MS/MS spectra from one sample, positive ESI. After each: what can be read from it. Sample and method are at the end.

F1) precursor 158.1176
158.118, 308 [precursor] | 140.107, 1000 [C8H14NO+ (H2O lost)] | 125.002, 146 | 112.112, 176 [C7H14N+ (CH2O2 lost)] | 106.992, 49 |
102.091, 43 [C5H12NO+ (C3H4O lost)] | 97.008, 49
-> Ion formula C8H16NO2+; adduct and structure open. Retention time: 58 s.

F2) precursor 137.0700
137.071, 1000 [precursor] | 122.036, 31 | 119.049, 31 | 114.971, 30 | 109.076, 322 [C6H9N2+ (CO lost)] |
109.065, 90 | 95.086, 30 | 95.060, 10 | 95.049, 34 [C6H7O+ (CH2N2 lost)] | 93.070, 13 |
91.054, 54 | 81.070, 84 [C6H9+ (CN2O lost)] | 81.034, 32 [C5H5O+ (C2H4N2 lost)] | 79.054, 47 [C6H7+ (CH2N2O lost)] | 69.033, 10 |
68.050, 218 [C4H6N+ (C3H3NO lost)] | 67.054, 37 [C5H7+ (C2H2N2O lost)] | 56.965, 10
-> Ion formula C7H9N2O+; adduct and structure open. Retention time: 35 s.

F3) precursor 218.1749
218.175, 1000 [precursor] | 200.164, 553 [C11H22NO2+ (H2O lost)] | 182.154, 173 [C11H20NO+ (2 H2O lost)] | 156.138, 302 [C9H18NO+ (C2H6O2 lost)] | 154.086, 28 |
153.132, 19 | 144.102, 196 [C7H14NO2+ (C4H10O lost)] | 126.091, 219 | 118.086, 18 | 110.118, 18 |
101.060, 67 [C5H9O2+] | 97.065, 20 | 84.081, 22 [C5H10N+] | 74.060, 26 [C3H8NO+] | 55.055, 25 [C4H7+]
-> Likely formula C11H23NO3 ([M+H]+, ion C11H24NO3+). Retention time: 31 s.

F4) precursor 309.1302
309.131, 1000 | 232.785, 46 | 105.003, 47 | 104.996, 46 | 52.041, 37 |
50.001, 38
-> No confident match or formula. Retention time: 95 s.

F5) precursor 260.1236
260.124, 1000 [precursor] | 243.117, 8 | 242.139, 10 | 242.115, 104 [C10H16N3O4+ (H2O lost)] | 241.118, 8 |
227.140, 12 | 212.103, 14 [C9H14N3O3+ (CH4O2 lost)] | 201.106, 9 | 201.074, 14 | 200.103, 173 [C8H14N3O3+ (C2H4O2 lost)] |
199.094, 18 | 198.087, 12 [C8H12N3O3+ (C2H6O2 lost)] | 194.092, 13 [C9H12N3O2+ (CH6O3 lost)] | 182.092, 42 [C8H12N3O2+ (C2H6O3 lost)] | 180.077, 14 [C8H10N3O2+ (C2H8O3 lost)] |
165.066, 11 [C8H9N2O2+ (C2H9NO3 lost)] | 146.092, 239 [C5H12N3O2+] | 144.102, 9 | 132.066, 19 [C5H10NO3+] | 128.082, 18 [C5H10N3O+] |
128.071, 8 | 114.067, 13 [C4H8N3O+] | 114.055, 19 [C5H8NO2+] | 104.070, 17 [C4H10NO2+] | 87.044, 47 [C4H7O2+] |
86.060, 25 [C4H8NO+] | 84.081, 19 [C5H10N+] | 60.056, 8
-> Ion formula C10H18N3O5+; adduct and structure open. Retention time: 20 s.

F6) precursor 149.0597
149.060, 1000 [precursor] | 131.085, 39 | 130.966, 263 | 130.029, 126 | 125.961, 245 |
122.060, 28 | 121.101, 38 | 121.065, 380 [C8H9O+ (CO lost)] | 121.028, 75 [C7H5O2+ (C2H4 lost)] | 120.044, 37 |
116.972, 25 | 107.951, 181 | 107.085, 105 | 107.049, 91 [C7H7O+ (C2H2O lost)] | 105.070, 78 [C8H9+ (CO2 lost)] |
105.033, 254 [C7H5O+ (C2H4O lost)] | 103.054, 88 [C8H7+ (CH2O2 lost)] | 93.070, 324 [C7H9+ (C2O2 lost)] | 91.054, 196 [C7H7+ (C2H2O2 lost)] | 90.903, 23 |
89.940, 118 | 84.045, 27 | 79.054, 92 [C6H7+ (C3H2O2 lost)] | 77.937, 20 | 71.930, 38 |
71.926, 20 | 55.018, 98 [C3H3O+ (C6H6O lost)] | 53.039, 36 [C4H5+ (C5H4O2 lost)]
-> Ion formula C9H9O2+; adduct and structure open. Retention time: 42 s.
Structure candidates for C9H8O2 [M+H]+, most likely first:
  Sistopyrone, C=C=CCc1ccoc(=O)c1: 0.14
  1,6-dihydrocyclohepta[c]furan-3-one, O=C1OCC2=C1C=CCC=C2: 0.03
  not listed: 0.83

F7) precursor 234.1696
234.170, 1000 [precursor] | 217.163, 17 | 216.159, 361 [C11H22NO3+ (H2O lost)] | 216.123, 32 | 216.087, 15 |
198.149, 21 [C11H20NO2+ (2 H2O lost)] | 188.128, 13 | 140.107, 35 [C8H14NO+ (C3H10O3 lost)] | 138.091, 15 [C8H12NO+ (C3H12O3 lost)] | 134.117, 94 [C6H16NO2+] |
116.107, 215 [C6H14NO+] | 112.112, 19 [C7H14N+] | 101.060, 194 [C5H9O2+] | 98.096, 210 [C6H12N+] | 83.049, 38 [C5H7O+] |
59.049, 16 [C3H7O+] | 55.055, 70 [C4H7+]
-> Likely formula C11H23NO4 ([M+H]+, ion C11H24NO4+). Retention time: 22 s.
Structure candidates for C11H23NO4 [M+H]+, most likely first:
  CC(O)CN(CCCCC(=O)O)CC(C)O (in silico): 0.11
  not listed: 0.89

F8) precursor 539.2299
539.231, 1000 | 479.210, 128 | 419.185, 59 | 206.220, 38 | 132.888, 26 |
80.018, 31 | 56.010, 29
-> Not annotated. Retention time: 87 s.

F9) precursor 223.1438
223.144, 1000 [precursor] | 206.117, 22 | 206.082, 20 | 205.133, 205 [C12H17N2O+ (H2O lost)] | 205.098, 155 |
204.138, 25 | 204.102, 30 | 195.063, 24 | 177.054, 70 | 163.039, 72 |
162.920, 17 | 146.096, 34 [C10H12N+ (C2H7NO2 lost)] | 138.091, 18 | 138.055, 28 [C7H8NO2+ (C5H11N lost)] | 136.075, 68 [C8H10NO+ (C4H9NO lost)] |
124.076, 31 [C7H10NO+ (C5H9NO lost)] | 124.039, 29 [C6H6NO2+ (C6H13N lost)] | 123.092, 549 [C7H11N2+] | 109.028, 24 [C6H5O2+] | 106.065, 19 |
101.060, 500 [C5H9O2+] | 95.060, 25 [C5H7N2+] | 87.044, 70 [C4H7O2+] | 83.049, 116 [C5H7O+] | 59.050, 36 [C3H7O+] |
55.055, 263 [C4H7+]
-> Best ion formula, uncertain: C12H19N2O2+. Retention time: 27 s.

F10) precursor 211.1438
211.144, 1000 [precursor] | 193.133, 987 [C11H17N2O+ (H2O lost)] | 165.138, 108 [C10H17N2+ (CH2O2 lost)] | 152.070, 67 [C8H10NO2+ (C3H9N lost)] | 137.892, 77 |
124.854, 72 | 123.080, 65 [C8H11O+ (C3H8N2O lost)] | 119.085, 83 [C9H11+ (C2H8N2O2 lost)] | 96.045, 85 [C5H6NO+] | 94.105, 81 |
56.965, 56
-> Likely formula C11H18N2O2 ([M+H]+, ion C11H19N2O2+). Retention time: 85 s.

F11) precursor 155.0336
155.034, 419 [precursor] | 140.047, 92 | 131.974, 182 | 128.042, 33 | 127.039, 1000 [C6H7O3+ (CO lost)] |
113.964, 300 | 112.015, 91 | 109.028, 116 [C6H5O2+ (CH2O2 lost)] | 99.044, 68 [C5H7O2+ (C2O2 lost)] | 95.049, 59 |
90.948, 95 | 81.034, 41 [C5H5O+ (C2H2O3 lost)] | 72.937, 233 | 68.997, 47 [C3HO2+ (C4H6O2 lost)]
-> Likely formula C7H6O4 ([M+H]+, ion C7H7O4+). Retention time: 106 s.

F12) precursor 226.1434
226.143, 1000 [precursor] | 209.128, 438 | 208.132, 502 [C12H18NO2+ (H2O lost)] | 207.112, 88 | 191.118, 166 |
190.122, 167 [C12H16NO+ (2 H2O lost)] | 177.055, 185 | 168.102, 102 [C9H14NO2+ (C3H6O lost)] | 167.118, 76 | 167.070, 513 [C9H11O3+ (C3H9N lost)] |
151.075, 528 [C9H11O2+ (C3H9NO lost)] | 150.091, 257 [C9H12NO+ (C3H8O2 lost)] | 139.075, 187 [C8H11O2+ (C4H9NO lost)] | 126.055, 653 [C6H8NO2+] | 124.075, 392 [C7H10NO+] |
116.070, 445 [C5H10NO2+] | 109.065, 219 [C7H9O+] | 108.081, 161 [C7H10N+] | 108.044, 174 [C6H6NO+] | 101.060, 357 [C5H9O2+] |
97.065, 196 [C6H9O+] | 95.049, 199 [C6H7O+] | 88.076, 137 [C4H10NO+] | 86.060, 87 [C4H8NO+] | 84.045, 333 [C4H6NO+] |
83.049, 91 [C5H7O+] | 70.065, 357 [C4H8N+] | 55.055, 182 [C4H7+]
-> Ion formula C12H20NO3+; adduct and structure open. Retention time: 30 s.

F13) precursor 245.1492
245.149, 1000 [precursor] | 228.159, 50 | 228.136, 14 | 200.128, 19 [C10H18NO3+ (CH3NO lost)] | 186.112, 21 [C9H16NO3+ (C2H5NO lost)] |
175.118, 20 | 158.093, 51 | 146.092, 24 | 145.097, 44 [C6H13N2O2+] | 142.123, 13 |
120.966, 65 | 118.086, 168 [C5H12NO2+] | 116.070, 23 [C5H10NO2+] | 112.087, 13 | 101.060, 167 [C5H9O2+] |
100.076, 434 [C5H10NO+] | 87.044, 44 [C4H7O2+] | 86.060, 14 | 84.081, 16 | 83.049, 46 [C5H7O+] |
70.065, 25 [C4H8N+]
-> Ion formula C11H21N2O4+; adduct and structure open. Class: Carboxylic acids and derivatives. Retention time: 28 s.

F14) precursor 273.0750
273.075, 316 [precursor] | 189.055, 124 | 163.075, 65 | 163.039, 69 [C9H7O3+] | 151.038, 63 |
147.044, 175 [C9H7O2+] | 124.047, 34 | 123.044, 1000 [C7H7O2+] | 111.008, 63 | 95.049, 74 [C6H7O+]
-> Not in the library, but it fragments like Melilitocarpan B (COc1ccc2c(c1O)OCC1c3ccc(O)cc3OC21) offset by -14.0157 = -CH2. (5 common, 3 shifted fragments) Formula C15H12O5, [M+H]+. The scaffold is a hypothesis. Retention time: 87 s.

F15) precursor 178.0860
178.086, 1000 [precursor] | 161.096, 29 | 160.076, 604 [C10H10NO+ (H2O lost)] | 149.096, 90 | 147.043, 102 [C9H7O2+ (CH5N lost)] |
135.080, 32 [C9H11O+ (HNCO lost)] | 134.096, 89 [C9H12N+ (CO2 lost)] | 133.101, 152 | 133.065, 24 [C9H9O+ (CH3NO lost)] | 132.081, 111 [C9H10N+ (CH2O2 lost)] |
131.085, 53 | 121.065, 30 [C8H9O+ (C2H3NO lost)] | 119.086, 43 [C9H11+ (CHNO2 lost)] | 119.049, 189 [C8H7O+ (C2H5NO lost)] | 105.070, 36 [C8H9+ (C2H3NO2 lost)] |
95.003, 22 | 93.070, 40 [C7H9+ (C3H3NO2 lost)] | 91.054, 52 [C7H7+ (C3H5NO2 lost)] | 81.070, 28 [C6H9+ (C4H3NO2 lost)]
-> Likely formula C10H11NO2 ([M+H]+, ion C10H12NO2+). Retention time: 107 s.
Structure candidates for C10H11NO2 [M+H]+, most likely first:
  CN1CC23CC1C=CC2=CC(=O)O3: 0.06
  3-(methylaminomethyl)-3H-2-benzofuran-1-one, CNCC1OC(=O)c2ccccc21: 0.06
  not listed: 0.88

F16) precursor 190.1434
190.144, 1000 [precursor] | 172.133, 248 [C9H18NO2+ (H2O lost)] | 172.097, 10 | 162.055, 65 | 155.126, 9 |
154.123, 235 [C9H16NO+ (2 H2O lost)] | 144.138, 49 [C8H18NO+ (CH2O2 lost)] | 144.102, 50 [C7H14NO2+ (C2H6O lost)] | 130.086, 30 [C6H12NO2+ (C3H8O lost)] | 126.127, 24 [C8H16N+ (CH2O2 + H2O lost)] |
126.091, 38 [C7H12NO+ (C2H8O2 lost)] | 118.086, 29 [C5H12NO2+ (C4H8O lost)] | 116.070, 9 | 112.076, 34 [C6H10NO+ (C3H10O2 lost)] | 101.060, 294 [C5H9O2+ (C4H11NO lost)] |
100.076, 104 [C5H10NO+ (C4H10O2 lost)] | 98.060, 25 [C5H8NO+ (C4H12O2 lost)] | 90.091, 104 [C4H12NO+] | 87.044, 11 | 84.081, 38 [C5H10N+] |
83.049, 42 [C5H7O+] | 82.065, 53 [C5H8N+] | 73.065, 58 [C4H9O+] | 72.081, 164 [C4H10N+] | 70.065, 22 [C4H8N+] |
56.050, 19 [C3H6N+] | 55.055, 113 [C4H7+]
-> Likely formula C9H19NO3 ([M+H]+, ion C9H20NO3+). Retention time: 23 s.
Structure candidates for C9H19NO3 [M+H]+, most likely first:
  CC(O)C(C)NCCCCC(=O)O (in silico): 0.08
  5-(4-hydroxybutylamino)pentanoic acid, O=C(O)CCCCNCCCCO: 0.07
  not listed: 0.85

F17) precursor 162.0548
162.055, 1000 [precursor] | 146.072, 7 | 144.044, 105 [C9H6NO+ (H2O lost)] | 143.051, 5 | 139.982, 5 |
134.060, 111 [C8H8NO+ (CO lost)] | 133.101, 12 | 133.064, 6 | 131.049, 6 | 119.085, 11 |
116.049, 60 [C8H6N+ (CH2O2 lost)] | 107.049, 5 [C7H7O+ (C2HNO lost)] | 105.070, 31 | 91.054, 9 [C7H7+ (C2HNO2 lost)] | 84.960, 29
-> Likely formula C9H7NO2 ([M+H]+, ion C9H8NO2+). Retention time: 97 s.
Structure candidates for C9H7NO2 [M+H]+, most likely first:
  3-hydroxy-1H-quinolin-2-one, O=c1[nH]c2ccccc2cc1O: 0.06
  2,8-Quinolinediol, O=c1ccc2cccc(O)c2[nH]1: 0.06
  quinoline-2,6-diol, Oc1ccc2nc(O)ccc2c1: 0.06
  2,4-Quinolinediol, Oc1cc(O)c2ccccc2n1: 0.05
  not listed: 0.77

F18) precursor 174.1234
174.125, 439 [precursor] | 128.082, 593 [C5H10N3O+ (C2H6O lost)] | 115.075, 87 [C6H11O2+ (CH5N3 lost)] | 100.051, 1000 [C3H6N3O+ (C4H10O lost)] | 80.065, 43 |
77.068, 38 | 72.056, 223
-> Likely formula C7H15N3O2 ([M+H]+, ion C7H16N3O2+). Retention time: 43 s.
Structure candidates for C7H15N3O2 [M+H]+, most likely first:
  5-ethoxy-4-ethyl-1-methyl-1,2,4-triazolidin-3-one, CCOC1N(C)NC(=O)N1CC: 0.14
  5-ethoxy-4-ethyl-2-methyl-3H-1,2,4-triazol-3-ol, CCOC1=NN(C)C(O)N1CC: 0.05
  methyl 2-methylimino-2-(2-propan-2-ylhydrazinyl)acetate, CN=C(NNC(C)C)C(=O)OC: 0.04
  not listed: 0.77

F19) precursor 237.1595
237.160, 1000 [precursor] | 219.149, 22 [C13H19N2O+ (H2O lost)] | 218.092, 42 | 145.064, 27 [C10H9O+ (C3H12N2O lost)] | 137.108, 212 [C8H13N2+] |
101.060, 26 [C5H9O2+] | 61.038, 20
-> Best ion formula, uncertain: C13H21N2O2+. Retention time: 60 s.

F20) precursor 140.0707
140.070, 1000 [precursor] | 123.092, 28 | 123.055, 23 | 122.060, 90 [C7H8NO+ (H2O lost)] | 116.972, 29 |
116.965, 51 | 112.076, 82 [C6H10NO+ (CO lost)] | 111.080, 44 | 109.028, 225 [C6H5O2+ (CH5N lost)] | 98.984, 38 |
97.065, 90 [C6H9O+ (HNCO lost)] | 97.028, 28 [C5H5O2+ (C2H5N lost)] | 95.085, 32 | 95.060, 88 | 95.049, 103 [C6H7O+ (CH3NO lost)] |
94.065, 32 [C6H8N+ (CH2O2 lost)] | 93.070, 41 | 83.049, 30 [C5H7O+ (C2H3NO lost)] | 81.034, 44 [C5H5O+ (C2H5NO lost)] | 79.054, 22 [C6H7+ (CH3NO2 lost)] |
74.097, 201 | 71.049, 22 [C4H7O+ (C3H3NO lost)] | 69.070, 24 [C5H9+ (C2HNO2 lost)] | 67.935, 29 | 67.054, 34 [C5H7+ (C2H3NO2 lost)] |
56.965, 29 | 55.055, 26 [C4H7+ (C3H3NO2 lost)] | 55.018, 26 [C3H3O+ (C4H7NO lost)]
-> Ion formula C7H10NO2+; adduct and structure open. Retention time: 27 s.

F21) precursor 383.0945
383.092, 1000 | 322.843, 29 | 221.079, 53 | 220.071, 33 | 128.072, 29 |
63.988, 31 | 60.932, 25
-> Unknown. Retention time: 96 s.

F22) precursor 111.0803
111.080, 1000 [precursor] | 106.963, 45 | 93.070, 142 [C7H9+ (H2O lost)] | 91.054, 25 | 88.952, 279 |
83.086, 691 [C6H11+ (CO lost)] | 83.049, 200 [C5H7O+ (C2H4 lost)] | 70.942, 612 | 70.065, 44 | 69.070, 81 [C5H9+ (C2H2O lost)] |
68.997, 89 | 67.055, 68 [C5H7+ (C2H4O lost)] | 56.965, 32 | 55.055, 779 [C4H7+ (C3H4O lost)] | 55.018, 172 [C3H3O+ (C4H8 lost)] |
53.039, 27
-> Ion formula C7H11O+; adduct and structure open. Possibly formed in the source. Retention time: 110 s.

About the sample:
Organism or sample type: Homo sapiens
Mass spectrometer: Q Exactive
Sample metadata: material: stool; treatment: sleep restriction/sleep loss; method: C18 reverse phase, positive mode, Q Exactive; time: visit 2; extract: ethanol-water (9:1)
Study: ONR Primary - Stool
Tags: metabolomics, GNPS, Humans, Sleep
